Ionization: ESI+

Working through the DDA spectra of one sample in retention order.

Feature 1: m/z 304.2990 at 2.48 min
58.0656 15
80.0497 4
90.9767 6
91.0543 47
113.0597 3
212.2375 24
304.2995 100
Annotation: Benzododecinium, CCCCCCCCCCCC[N+](C)(C)Cc1ccccc1 or a close isomer (C21H38N, [M]+). Likely class: Benzene and substituted derivatives. Confidence 0.95.
Peak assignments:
  m/z 58.0656 C3H8N+
  m/z 80.0497 C5H6N+
  m/z 91.0543 C7H7+
  m/z 212.2375 C14H30N+
  m/z 304.2995 C21H38N+ (precursor)
Ranked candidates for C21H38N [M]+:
  Benzododecinium, CCCCCCCCCCCC[N+](C)(C)Cc1ccccc1, p=0.95
  other, p=0.05

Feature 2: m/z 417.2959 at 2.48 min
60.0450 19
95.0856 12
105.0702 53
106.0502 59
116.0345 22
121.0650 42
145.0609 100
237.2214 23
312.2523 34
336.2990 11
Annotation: C21H41N2O6+; most likely C21H40N2O6 as [M+H]+. No structure assigned. Likely class: Carboxylic acids and derivatives. Confidence 0.95.
Peak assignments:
  m/z 60.0450 C2H6NO+
  m/z 95.0856 C7H11+
  m/z 105.0702 C8H9+
  m/z 106.0502 C3H8NO3+
  m/z 116.0345 C4H6NO3+
  m/z 121.0650 C8H9O+
  m/z 145.0609 C5H9N2O3+
  m/z 237.2214 C16H29O+
  m/z 312.2523 C18H34NO3+
Ranked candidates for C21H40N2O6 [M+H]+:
  CCCCCCCCCCCCCC(O)CC(=O)NCC(=O)NC(CO)C(=O)O (in silico), p=0.11
  CC(C)CCCCCCCCCCC(O)CC(=O)NCC(=O)NC(CO)C(=O)O (in silico), p=0.05
  other, p=0.84

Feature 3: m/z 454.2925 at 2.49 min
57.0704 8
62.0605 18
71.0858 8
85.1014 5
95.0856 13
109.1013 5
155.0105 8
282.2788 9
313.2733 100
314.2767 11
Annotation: Fragments are those of a lysophosphatidylethanolamine. Mass fits LPE 16:0, C21H44NO7P, as [M+H]+.
Peak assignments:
  m/z 57.0704 C4H9+
  m/z 62.0605 C2H8NO+
  m/z 71.0858 C5H11+
  m/z 85.1014 C6H13+
  m/z 95.0856 C7H11+
  m/z 109.1013 C8H13+
  m/z 155.0105 C3H8O5P+
  m/z 282.2788 C18H36NO+
  m/z 313.2733 C19H37O3+

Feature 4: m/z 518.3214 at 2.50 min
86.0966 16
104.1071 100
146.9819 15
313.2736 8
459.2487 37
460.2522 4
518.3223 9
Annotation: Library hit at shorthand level: LPC 16:0 | C24H50NO7P | [M+Na]+. Branching and the place of the chain on the backbone are not determined. (lysophosphatidylcholine).
Peak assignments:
  m/z 86.0966 C5H12N+
  m/z 104.1071 C5H14NO+
  m/z 146.9819 C2H5NaO4P+
  m/z 313.2736 C19H37O3+
  m/z 459.2487 C21H41NaO7P+
  m/z 518.3223 C24H50NNaO7P+ (precursor)

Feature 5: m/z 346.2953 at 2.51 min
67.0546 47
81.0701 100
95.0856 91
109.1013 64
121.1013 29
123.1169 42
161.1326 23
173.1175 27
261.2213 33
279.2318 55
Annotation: C19H40NO4+; most likely C19H36O4 as [M+NH4]+. No structure assigned. Confidence 0.94.
Peak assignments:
  m/z 67.0546 C5H7+
  m/z 81.0701 C6H9+
  m/z 95.0856 C7H11+
  m/z 109.1013 C8H13+
  m/z 121.1013 C9H13+
  m/z 123.1169 C9H15+
  m/z 161.1326 C12H17+
  m/z 173.1175 C9H17O3+
  m/z 261.2213 C18H29O+
  m/z 279.2318 C18H31O2+

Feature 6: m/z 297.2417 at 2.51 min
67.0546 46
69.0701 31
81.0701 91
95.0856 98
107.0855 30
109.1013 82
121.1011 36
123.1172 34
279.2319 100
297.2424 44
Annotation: Composition C18H33O3+; not identified further. Confidence 1.00.
Peak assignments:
  m/z 67.0546 C5H7+
  m/z 69.0701 C5H9+
  m/z 81.0701 C6H9+
  m/z 95.0856 C7H11+
  m/z 107.0855 C8H11+
  m/z 109.1013 C8H13+
  m/z 121.1011 C9H13+
  m/z 123.1172 C9H15+
  m/z 279.2319 C18H31O2+
  m/z 297.2424 C18H33O3+ (precursor)

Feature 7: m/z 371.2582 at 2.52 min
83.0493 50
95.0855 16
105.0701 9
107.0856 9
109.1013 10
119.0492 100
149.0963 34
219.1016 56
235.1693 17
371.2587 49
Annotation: Composition C24H35O3+; not identified further. Confidence 1.00.
Peak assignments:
  m/z 83.0493 C5H7O+
  m/z 95.0855 C7H11+
  m/z 105.0701 C8H9+
  m/z 107.0856 C8H11+
  m/z 109.1013 C8H13+
  m/z 119.0492 C8H7O+
  m/z 149.0963 C10H13O+
  m/z 219.1016 C13H15O3+
  m/z 235.1693 C15H23O2+
  m/z 371.2587 C24H35O3+ (precursor)

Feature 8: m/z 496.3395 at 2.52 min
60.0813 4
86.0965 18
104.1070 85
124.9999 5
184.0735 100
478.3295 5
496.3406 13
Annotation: Level 3: LPC 16:0 | C24H50NO7P | [M+H]+. The spectrum gives chain length, not branching or attachment site.
Peak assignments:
  m/z 60.0813 C3H10N+
  m/z 86.0965 C5H12N+
  m/z 104.1070 C5H14NO+
  m/z 124.9999 C2H6O4P+
  m/z 184.0735 C5H15NO4P+
  m/z 478.3295 C24H49NO6P+
  m/z 496.3406 C24H51NO7P+ (precursor)
